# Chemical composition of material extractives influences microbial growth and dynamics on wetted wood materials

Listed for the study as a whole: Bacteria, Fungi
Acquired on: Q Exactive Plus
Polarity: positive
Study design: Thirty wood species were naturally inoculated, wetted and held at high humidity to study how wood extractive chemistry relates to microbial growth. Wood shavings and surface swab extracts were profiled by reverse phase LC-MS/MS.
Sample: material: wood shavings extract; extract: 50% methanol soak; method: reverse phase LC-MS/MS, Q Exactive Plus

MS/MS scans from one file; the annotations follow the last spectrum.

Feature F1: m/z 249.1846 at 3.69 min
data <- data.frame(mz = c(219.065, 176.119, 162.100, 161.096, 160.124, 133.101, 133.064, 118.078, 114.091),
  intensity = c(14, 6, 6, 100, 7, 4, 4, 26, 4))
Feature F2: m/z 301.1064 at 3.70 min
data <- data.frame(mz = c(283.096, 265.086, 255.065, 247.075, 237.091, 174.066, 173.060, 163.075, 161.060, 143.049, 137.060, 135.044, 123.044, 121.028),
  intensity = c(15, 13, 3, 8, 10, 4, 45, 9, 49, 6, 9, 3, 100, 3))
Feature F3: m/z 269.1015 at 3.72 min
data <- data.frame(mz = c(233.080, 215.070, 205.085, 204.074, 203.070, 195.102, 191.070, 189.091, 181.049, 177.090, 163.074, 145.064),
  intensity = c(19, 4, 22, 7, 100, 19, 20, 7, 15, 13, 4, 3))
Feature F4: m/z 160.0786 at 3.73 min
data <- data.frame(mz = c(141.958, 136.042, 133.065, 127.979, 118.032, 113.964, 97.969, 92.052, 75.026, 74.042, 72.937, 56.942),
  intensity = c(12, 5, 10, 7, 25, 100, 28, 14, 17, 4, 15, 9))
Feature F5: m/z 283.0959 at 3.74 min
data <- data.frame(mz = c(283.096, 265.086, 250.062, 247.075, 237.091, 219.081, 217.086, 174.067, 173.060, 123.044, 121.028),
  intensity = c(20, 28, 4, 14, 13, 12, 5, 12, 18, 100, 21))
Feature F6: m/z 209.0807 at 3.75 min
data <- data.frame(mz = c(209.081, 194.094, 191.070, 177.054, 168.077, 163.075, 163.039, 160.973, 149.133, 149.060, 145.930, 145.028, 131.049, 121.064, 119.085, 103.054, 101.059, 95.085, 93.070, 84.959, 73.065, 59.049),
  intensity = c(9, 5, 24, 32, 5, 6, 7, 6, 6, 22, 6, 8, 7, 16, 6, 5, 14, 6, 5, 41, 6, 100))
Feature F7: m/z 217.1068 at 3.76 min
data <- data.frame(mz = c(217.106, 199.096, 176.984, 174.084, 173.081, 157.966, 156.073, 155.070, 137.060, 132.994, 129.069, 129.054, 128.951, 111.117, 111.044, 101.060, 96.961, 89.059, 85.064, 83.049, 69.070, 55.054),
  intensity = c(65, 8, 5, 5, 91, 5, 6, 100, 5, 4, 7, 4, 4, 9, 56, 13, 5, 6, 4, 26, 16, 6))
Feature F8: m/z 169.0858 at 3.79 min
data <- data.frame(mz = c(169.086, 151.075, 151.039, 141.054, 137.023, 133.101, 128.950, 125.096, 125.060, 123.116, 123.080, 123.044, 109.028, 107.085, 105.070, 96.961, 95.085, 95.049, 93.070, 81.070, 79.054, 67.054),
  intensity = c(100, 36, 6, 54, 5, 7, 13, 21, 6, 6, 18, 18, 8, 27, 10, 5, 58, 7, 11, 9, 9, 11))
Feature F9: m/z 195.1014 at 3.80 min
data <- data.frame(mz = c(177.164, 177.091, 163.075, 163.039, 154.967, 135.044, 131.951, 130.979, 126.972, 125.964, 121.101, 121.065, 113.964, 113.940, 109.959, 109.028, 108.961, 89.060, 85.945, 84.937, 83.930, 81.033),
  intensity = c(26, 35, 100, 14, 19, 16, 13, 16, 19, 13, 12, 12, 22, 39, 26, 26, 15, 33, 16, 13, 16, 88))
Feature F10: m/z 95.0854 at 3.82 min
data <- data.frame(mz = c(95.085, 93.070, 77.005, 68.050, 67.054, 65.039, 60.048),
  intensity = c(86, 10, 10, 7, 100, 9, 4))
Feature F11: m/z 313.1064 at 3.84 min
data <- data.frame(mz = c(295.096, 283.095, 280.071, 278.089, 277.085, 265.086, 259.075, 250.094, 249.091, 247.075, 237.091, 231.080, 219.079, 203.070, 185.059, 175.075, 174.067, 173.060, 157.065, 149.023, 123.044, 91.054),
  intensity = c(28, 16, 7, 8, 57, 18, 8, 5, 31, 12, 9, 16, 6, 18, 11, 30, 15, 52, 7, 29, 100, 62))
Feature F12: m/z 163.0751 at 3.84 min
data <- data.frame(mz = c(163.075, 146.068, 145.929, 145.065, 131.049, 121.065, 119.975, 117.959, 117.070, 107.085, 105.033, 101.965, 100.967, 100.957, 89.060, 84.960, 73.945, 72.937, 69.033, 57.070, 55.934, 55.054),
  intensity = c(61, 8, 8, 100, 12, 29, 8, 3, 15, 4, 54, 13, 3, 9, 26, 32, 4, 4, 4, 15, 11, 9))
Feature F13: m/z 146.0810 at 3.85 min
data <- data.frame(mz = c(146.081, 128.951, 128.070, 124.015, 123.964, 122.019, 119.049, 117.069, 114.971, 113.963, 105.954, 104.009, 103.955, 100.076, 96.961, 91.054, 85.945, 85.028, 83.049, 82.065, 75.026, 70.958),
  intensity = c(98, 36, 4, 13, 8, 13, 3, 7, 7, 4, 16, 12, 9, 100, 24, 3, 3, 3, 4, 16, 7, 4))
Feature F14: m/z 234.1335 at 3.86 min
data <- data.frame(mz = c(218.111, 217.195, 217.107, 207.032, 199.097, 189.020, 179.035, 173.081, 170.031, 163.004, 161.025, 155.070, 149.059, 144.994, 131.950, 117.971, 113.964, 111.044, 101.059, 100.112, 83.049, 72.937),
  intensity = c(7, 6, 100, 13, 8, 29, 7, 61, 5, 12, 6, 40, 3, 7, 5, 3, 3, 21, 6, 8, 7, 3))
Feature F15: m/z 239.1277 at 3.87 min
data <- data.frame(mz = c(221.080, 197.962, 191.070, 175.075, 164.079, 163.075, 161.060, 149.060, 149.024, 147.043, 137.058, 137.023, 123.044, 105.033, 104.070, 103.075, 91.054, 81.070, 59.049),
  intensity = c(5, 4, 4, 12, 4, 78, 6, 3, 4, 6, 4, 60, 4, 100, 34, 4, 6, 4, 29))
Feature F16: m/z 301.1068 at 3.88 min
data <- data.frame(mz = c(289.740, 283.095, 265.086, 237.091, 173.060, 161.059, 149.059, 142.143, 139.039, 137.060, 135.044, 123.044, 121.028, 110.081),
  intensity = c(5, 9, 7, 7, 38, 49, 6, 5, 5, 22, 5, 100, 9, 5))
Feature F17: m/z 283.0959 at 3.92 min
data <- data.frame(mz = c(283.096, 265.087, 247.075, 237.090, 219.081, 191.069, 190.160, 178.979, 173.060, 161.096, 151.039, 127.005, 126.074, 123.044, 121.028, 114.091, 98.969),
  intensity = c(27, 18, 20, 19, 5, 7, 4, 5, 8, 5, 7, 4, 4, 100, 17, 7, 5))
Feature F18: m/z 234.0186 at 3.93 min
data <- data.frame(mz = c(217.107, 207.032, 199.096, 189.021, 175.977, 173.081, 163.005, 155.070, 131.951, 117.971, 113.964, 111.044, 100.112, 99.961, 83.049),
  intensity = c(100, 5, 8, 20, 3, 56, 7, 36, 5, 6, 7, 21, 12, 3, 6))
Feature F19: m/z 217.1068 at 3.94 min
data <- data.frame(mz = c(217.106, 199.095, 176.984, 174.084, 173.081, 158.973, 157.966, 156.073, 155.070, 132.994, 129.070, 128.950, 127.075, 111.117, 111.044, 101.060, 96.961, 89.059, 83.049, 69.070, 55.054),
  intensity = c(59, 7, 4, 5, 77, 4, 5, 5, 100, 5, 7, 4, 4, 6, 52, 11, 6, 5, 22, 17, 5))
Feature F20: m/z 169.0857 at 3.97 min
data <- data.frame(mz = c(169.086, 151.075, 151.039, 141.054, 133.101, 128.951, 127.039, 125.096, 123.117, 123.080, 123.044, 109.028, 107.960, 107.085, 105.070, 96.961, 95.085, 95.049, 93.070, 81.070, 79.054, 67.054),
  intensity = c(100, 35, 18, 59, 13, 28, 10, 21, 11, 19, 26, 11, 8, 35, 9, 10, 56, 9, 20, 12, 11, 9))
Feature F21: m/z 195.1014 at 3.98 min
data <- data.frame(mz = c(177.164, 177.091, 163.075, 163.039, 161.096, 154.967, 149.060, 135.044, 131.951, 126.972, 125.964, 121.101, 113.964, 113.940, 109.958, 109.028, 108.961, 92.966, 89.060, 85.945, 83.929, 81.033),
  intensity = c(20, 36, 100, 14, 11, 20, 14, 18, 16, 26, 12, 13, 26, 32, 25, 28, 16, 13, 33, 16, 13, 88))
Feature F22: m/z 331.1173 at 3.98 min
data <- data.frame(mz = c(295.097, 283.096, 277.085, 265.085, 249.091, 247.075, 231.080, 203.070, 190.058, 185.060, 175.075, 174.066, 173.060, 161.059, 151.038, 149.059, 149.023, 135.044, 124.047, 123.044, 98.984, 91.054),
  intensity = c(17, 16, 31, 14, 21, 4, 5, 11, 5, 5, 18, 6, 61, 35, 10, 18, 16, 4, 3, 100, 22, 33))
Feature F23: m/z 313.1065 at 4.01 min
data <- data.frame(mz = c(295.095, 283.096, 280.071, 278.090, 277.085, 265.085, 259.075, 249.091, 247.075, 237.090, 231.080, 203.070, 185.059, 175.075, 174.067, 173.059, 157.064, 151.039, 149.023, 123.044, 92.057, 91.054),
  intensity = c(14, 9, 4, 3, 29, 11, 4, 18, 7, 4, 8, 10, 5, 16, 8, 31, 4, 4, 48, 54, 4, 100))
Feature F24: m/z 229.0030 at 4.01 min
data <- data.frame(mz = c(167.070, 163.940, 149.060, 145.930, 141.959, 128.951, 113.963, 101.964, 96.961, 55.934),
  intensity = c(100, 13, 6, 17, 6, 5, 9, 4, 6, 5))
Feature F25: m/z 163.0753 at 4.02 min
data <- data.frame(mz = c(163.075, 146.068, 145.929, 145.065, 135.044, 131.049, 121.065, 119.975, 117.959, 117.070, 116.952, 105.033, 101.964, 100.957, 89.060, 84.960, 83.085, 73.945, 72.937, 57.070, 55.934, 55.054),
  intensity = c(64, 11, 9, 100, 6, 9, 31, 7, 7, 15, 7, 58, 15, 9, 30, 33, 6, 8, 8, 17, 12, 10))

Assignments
F1 (249.1846): Composition C16H25O2+; not identified further. Possibly formed in the source.
Peak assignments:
  161.096: C11H13O+ (C5H12O lost)
F2 (301.1064): Composition C17H17O5+; not identified further.
Peak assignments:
  123.044: C7H7O2+ (C10H10O3 lost)
  137.060: C8H9O2+ (C9H8O3 lost)
  143.049: C10H7O+ (C7H10O4 lost)
  161.060: C10H9O2+ (C7H8O3 lost)
  163.075: C10H11O2+ (C7H6O3 lost)
  173.060: C11H9O2+ (C6H8O3 lost)
  237.091: C16H13O2+ (CH2O2 + H2O lost)
  247.075: C17H11O2+ (3 H2O lost)
  265.086: C17H13O3+ (2 H2O lost)
  283.096: C17H15O4+ (H2O lost)
F3 (269.1015): Likely formula C13H16O6 ([M+H]+, ion C13H17O6+). Estimated probability 0.99.
Peak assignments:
  177.090: C11H13O2+ (C2H4O4 lost)
  181.049: C9H9O4+ (C4H8O2 lost)
  189.091: C12H13O2+ (CH4O4 lost)
  191.070: C11H11O3+ (C2H6O3 lost)
  195.102: C11H15O3+ (C2H2O3 lost)
  203.070: C12H11O3+ (CH6O3 lost)
  205.085: C12H13O3+ (CH2O2 + H2O lost)
  233.080: C13H13O4+ (2 H2O lost)
F4 (160.0786): Unassigned.
F5 (283.0959): Composition C17H15O4+; not identified further. Possibly formed in the source. Estimated probability 0.97.
Peak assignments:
  121.028: C7H5O2+ (C10H10O2 lost)
  123.044: C7H7O2+ (C10H8O2 lost)
  173.060: C11H9O2+ (C6H6O2 lost)
  217.086: C13H13O3+ (C4H2O lost)
  219.081: C16H11O+ (CH2O2 + H2O lost)
  237.091: C16H13O2+ (CH2O2 lost)
  247.075: C17H11O2+ (2 H2O lost)
  265.086: C17H13O3+ (H2O lost)
  283.096: C17H15O4+ (precursor)
F6 (209.0807): Composition C11H13O4+; not identified further. Estimated probability 1.00.
Peak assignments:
  59.049: C3H7O+ (C8H6O3 lost)
  73.065: C4H9O+ (C7H4O3 lost)
  93.070: C7H9+ (C4H4O4 lost)
  95.085: C7H11+ (C4H2O4 lost)
  101.059: C5H9O2+ (C6H4O2 lost)
  103.054: C8H7+ (C3H6O4 lost)
  119.085: C9H11+ (C2H2O4 lost)
  121.064: C8H9O+ (C3H4O3 lost)
  131.049: C9H7O+ (C2H6O3 lost)
  145.028: C9H5O2+ (C2H8O2 lost)
  149.060: C9H9O2+ (C2H4O2 lost)
  163.039: C9H7O3+ (C2H6O lost)
  163.075: C10H11O2+ (CH2O2 lost)
  177.054: C10H9O3+ (CH4O lost)
  191.070: C11H11O3+ (H2O lost)
  209.081: C11H13O4+ (precursor)
Chance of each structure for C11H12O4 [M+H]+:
  0.19 Sinapaldehyde, COc1cc(C=CC=O)cc(OC)c1O
  0.06 Methyl ferulate, COC(=O)C=Cc1ccc(O)c(OC)c1
  0.75 none of these
F7 (217.1068): Composition C10H17O5+; not identified further.
Peak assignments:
  55.054: C4H7+ (C6H10O5 lost)
  69.070: C5H9+ (C5H8O5 lost)
  83.049: C5H7O+ (C5H10O4 lost)
  85.064: C5H9O+ (C5H8O4 lost)
  89.059: C4H9O2+ (C6H8O3 lost)
  101.060: C5H9O2+ (C5H8O3 lost)
  111.044: C6H7O2+ (C4H10O3 lost)
  111.117: C8H15+ (C2H2O5 lost)
  129.054: C6H9O3+ (C4H8O2 lost)
  137.060: C8H9O2+ (C2H8O3 lost)
  155.070: C8H11O3+ (C2H6O2 lost)
  173.081: C8H13O4+ (C2H4O lost)
  199.096: C10H15O4+ (H2O lost)
  217.106: C10H17O5+ (precursor)
F8 (169.0858): Composition C9H13O3+; not identified further. Estimated probability 0.99.
Peak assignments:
  67.054: C5H7+ (C4H6O3 lost)
  79.054: C6H7+ (C3H6O3 lost)
  81.070: C6H9+ (C3H4O3 lost)
  93.070: C7H9+ (C2H4O3 lost)
  95.049: C6H7O+ (C3H6O2 lost)
  95.085: C7H11+ (C2H2O3 lost)
  105.070: C8H9+ (CH2O2 + H2O lost)
  107.085: C8H11+ (CH2O3 lost)
  109.028: C6H5O2+ (C3H8O lost)
  123.044: C7H7O2+ (C2H6O lost)
  123.080: C8H11O+ (CH2O2 lost)
  125.060: C7H9O2+ (C2H4O lost)
  125.096: C8H13O+ (CO2 lost)
  141.054: C7H9O3+ (C2H4 lost)
  151.075: C9H11O2+ (H2O lost)
  169.086: C9H13O3+ (precursor)
F9 (195.1014): Likely formula C11H14O3 ([M+H]+, ion C11H15O3+).
Peak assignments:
  81.033: C5H5O+ (C6H10O2 lost)
  109.028: C6H5O2+ (C5H10O lost)
  121.065: C8H9O+ (C3H6O2 lost)
  121.101: C9H13+ (C2H2O3 lost)
  135.044: C8H7O2+ (C3H8O lost)
  163.075: C10H11O2+ (CH4O lost)
  177.091: C11H13O2+ (H2O lost)
F10 (95.0854): Composition C7H11+; not identified further. Estimated probability 0.90.
Peak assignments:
  65.039: C5H5+ (C2H6 lost)
  67.054: C5H7+ (C2H4 lost)
  95.085: C7H11+ (precursor)
F11 (313.1064): Composition C18H17O5+; not identified further. Estimated probability 1.00.
Peak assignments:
  91.054: C7H7+
  123.044: C7H7O2+ (C11H10O3 lost)
  149.023: C8H5O3+ (C10H12O2 lost)
  157.065: C11H9O+ (C7H8O4 lost)
  173.060: C11H9O2+ (C7H8O3 lost)
  175.075: C11H11O2+ (C7H6O3 lost)
  185.059: C12H9O2+ (C6H8O3 lost)
  203.070: C12H11O3+ (C6H6O2 lost)
  219.079: C16H11O+ (C2H6O4 lost)
  231.080: C17H11O+ (CH6O4 lost)
  237.091: C16H13O2+ (C2H4O3 lost)
  247.075: C17H11O2+ (CH6O3 lost)
  249.091: C17H13O2+ (CH2O2 + H2O lost)
  259.075: C18H11O2+ (3 H2O lost)
  265.086: C17H13O3+ (CH4O2 lost)
  277.085: C18H13O3+ (2 H2O lost)
  283.095: C17H15O4+ (CH2O lost)
  295.096: C18H15O4+ (H2O lost)
F12 (163.0751): Composition C10H11O2+; not identified further. Possibly formed in the source. Estimated probability 1.00.
Peak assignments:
  55.054: C4H7+ (C6H4O2 lost)
  105.033: C7H5O+ (C3H6O lost)
  117.070: C9H9+ (CH2O2 lost)
  121.065: C8H9O+ (C2H2O lost)
  131.049: C9H7O+ (CH4O lost)
  145.065: C10H9O+ (H2O lost)
  163.075: C10H11O2+ (precursor)
F13 (146.0810): Likely formula C6H11NO3 ([M+H]+, ion C6H12NO3+). Likely class: Carboxylic acids and derivatives.
Peak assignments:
  82.065: C5H8N+ (CH2O2 + H2O lost)
  83.049: C5H7O+ (CH5NO2 lost)
  100.076: C5H10NO+ (CH2O2 lost)
  146.081: C6H12NO3+ (precursor)
F14 (234.1335): Composition C10H20NO5+; not identified further. Estimated probability 1.00.
Peak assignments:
  83.049: C5H7O+ (C5H13NO4 lost)
  101.059: C5H9O2+ (C5H11NO3 lost)
  111.044: C6H7O2+ (C4H13NO3 lost)
  155.070: C8H11O3+ (C2H9NO2 lost)
  173.081: C8H13O4+ (C2H7NO lost)
  199.097: C10H15O4+ (H2O + NH3 lost)
  217.107: C10H17O5+ (NH3 lost)
F15 (239.1277): Likely formula C13H18O4 ([M+H]+, ion C13H19O4+).
Peak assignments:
  59.049: C3H7O+ (C10H12O3 lost)
  91.054: C7H7+ (C6H12O4 lost)
  103.075: C5H11O2+ (C8H8O2 lost)
  105.033: C7H5O+ (C6H14O3 lost)
  137.023: C7H5O3+ (C6H14O lost)
  161.060: C10H9O2+ (C3H10O2 lost)
  163.075: C10H11O2+ (C3H8O2 lost)
  175.075: C11H11O2+ (C2H8O2 lost)
  191.070: C11H11O3+ (C2H8O lost)
Chance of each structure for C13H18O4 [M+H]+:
  0.14 2-[2-(2-methoxyethoxy)ethoxy]-1-phenylethanone, COCCOCCOCC(=O)c1ccccc1
  0.09 1-(2-hydroxypropoxy)propan-2-yl benzoate, CC(O)COCC(C)OC(=O)c1ccccc1
  0.77 none of these
F16 (301.1068): Composition C17H17O5+; not identified further. Estimated probability 0.99.
Peak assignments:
  121.028: C7H5O2+ (C10H12O3 lost)
  123.044: C7H7O2+ (C10H10O3 lost)
  135.044: C8H7O2+ (C9H10O3 lost)
  137.060: C8H9O2+ (C9H8O3 lost)
  139.039: C7H7O3+ (C10H10O2 lost)
  149.059: C9H9O2+ (C8H8O3 lost)
  161.059: C10H9O2+ (C7H8O3 lost)
  173.060: C11H9O2+ (C6H8O3 lost)
  237.091: C16H13O2+ (CH2O2 + H2O lost)
  265.086: C17H13O3+ (2 H2O lost)
  283.095: C17H15O4+ (H2O lost)
F17 (283.0959): Composition C17H15O4+; not identified further. Possibly formed in the source. Estimated probability 0.97.
Peak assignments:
  121.028: C7H5O2+ (C10H10O2 lost)
  123.044: C7H7O2+ (C10H8O2 lost)
  151.039: C8H7O3+ (C9H8O lost)
  173.060: C11H9O2+ (C6H6O2 lost)
  191.069: C11H11O3+ (C6H4O lost)
  219.081: C16H11O+ (CH2O2 + H2O lost)
  237.090: C16H13O2+ (CH2O2 lost)
  247.075: C17H11O2+ (2 H2O lost)
  265.087: C17H13O3+ (H2O lost)
  283.096: C17H15O4+ (precursor)
F18 (234.0186): No confident match or formula.
F19 (217.1068): Composition C10H17O5+; not identified further. Estimated probability 0.99.
Peak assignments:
  55.054: C4H7+ (C6H10O5 lost)
  69.070: C5H9+ (C5H8O5 lost)
  83.049: C5H7O+ (C5H10O4 lost)
  89.059: C4H9O2+ (C6H8O3 lost)
  101.060: C5H9O2+ (C5H8O3 lost)
  111.044: C6H7O2+ (C4H10O3 lost)
  111.117: C8H15+ (C2H2O5 lost)
  155.070: C8H11O3+ (C2H6O2 lost)
  173.081: C8H13O4+ (C2H4O lost)
  199.095: C10H15O4+ (H2O lost)
  217.106: C10H17O5+ (precursor)
F20 (169.0857): Composition C9H13O3+; not identified further. Estimated probability 0.99.
Peak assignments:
  67.054: C5H7+ (C4H6O3 lost)
  79.054: C6H7+ (C3H6O3 lost)
  81.070: C6H9+ (C3H4O3 lost)
  93.070: C7H9+ (C2H4O3 lost)
  95.049: C6H7O+ (C3H6O2 lost)
  95.085: C7H11+ (C2H2O3 lost)
  105.070: C8H9+ (CH2O2 + H2O lost)
  107.085: C8H11+ (CH2O3 lost)
  109.028: C6H5O2+ (C3H8O lost)
  123.044: C7H7O2+ (C2H6O lost)
  123.080: C8H11O+ (CH2O2 lost)
  125.096: C8H13O+ (CO2 lost)
  127.039: C6H7O3+ (C3H6 lost)
  141.054: C7H9O3+ (C2H4 lost)
  151.075: C9H11O2+ (H2O lost)
  169.086: C9H13O3+ (precursor)
F21 (195.1014): Likely formula C11H14O3 ([M+H]+, ion C11H15O3+). Estimated probability 0.91.
Peak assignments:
  81.033: C5H5O+ (C6H10O2 lost)
  109.028: C6H5O2+ (C5H10O lost)
  121.101: C9H13+ (C2H2O3 lost)
  135.044: C8H7O2+ (C3H8O lost)
  149.060: C9H9O2+ (C2H6O lost)
  163.075: C10H11O2+ (CH4O lost)
  177.091: C11H13O2+ (H2O lost)
F22 (331.1173): Likely formula C18H18O6 ([M+H]+, ion C18H19O6+).
Peak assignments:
  91.054: C7H7+
  123.044: C7H7O2+
  149.023: C8H5O3+ (C10H14O3 lost)
  149.059: C9H9O2+ (C9H10O4 lost)
  151.038: C8H7O3+ (C10H12O3 lost)
  161.059: C10H9O2+ (C8H10O4 lost)
  173.060: C11H9O2+ (C7H10O4 lost)
  175.075: C11H11O2+ (C7H8O4 lost)
  185.060: C12H9O2+ (C6H10O4 lost)
  203.070: C12H11O3+ (C6H8O3 lost)
  231.080: C17H11O+ (CH8O5 lost)
  249.091: C17H13O2+ (CH6O4 lost)
  265.085: C17H13O3+ (CH6O3 lost)
  277.085: C18H13O3+ (3 H2O lost)
  283.096: C17H15O4+ (CH4O2 lost)
  295.097: C18H15O4+ (2 H2O lost)
Chance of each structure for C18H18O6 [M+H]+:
  0.11 sesamin dicatechol, Oc1ccc(C2OCC3C(c4ccc(O)c(O)c4)OCC23)cc1O
  0.89 none of these
F23 (313.1065): Composition C18H17O5+; not identified further. Estimated probability 1.00.
Peak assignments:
  91.054: C7H7+
  123.044: C7H7O2+ (C11H10O3 lost)
  149.023: C8H5O3+ (C10H12O2 lost)
  173.059: C11H9O2+ (C7H8O3 lost)
  175.075: C11H11O2+ (C7H6O3 lost)
  185.059: C12H9O2+ (C6H8O3 lost)
  203.070: C12H11O3+ (C6H6O2 lost)
  231.080: C17H11O+ (CH6O4 lost)
  247.075: C17H11O2+ (CH6O3 lost)
  249.091: C17H13O2+ (CH2O2 + H2O lost)
  259.075: C18H11O2+ (3 H2O lost)
  265.085: C17H13O3+ (CH4O2 lost)
  277.085: C18H13O3+ (2 H2O lost)
  283.096: C17H15O4+ (CH2O lost)
  295.095: C18H15O4+ (H2O lost)
F24 (229.0030): Unassigned.
F25 (163.0753): Composition C10H11O2+; not identified further. Possibly formed in the source.
Peak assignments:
  55.054: C4H7+ (C6H4O2 lost)
  105.033: C7H5O+ (C3H6O lost)
  117.070: C9H9+ (CH2O2 lost)
  121.065: C8H9O+ (C2H2O lost)
  131.049: C9H7O+ (CH4O lost)
  135.044: C8H7O2+ (C2H4 lost)
  145.065: C10H9O+ (H2O lost)
  163.075: C10H11O2+ (precursor)
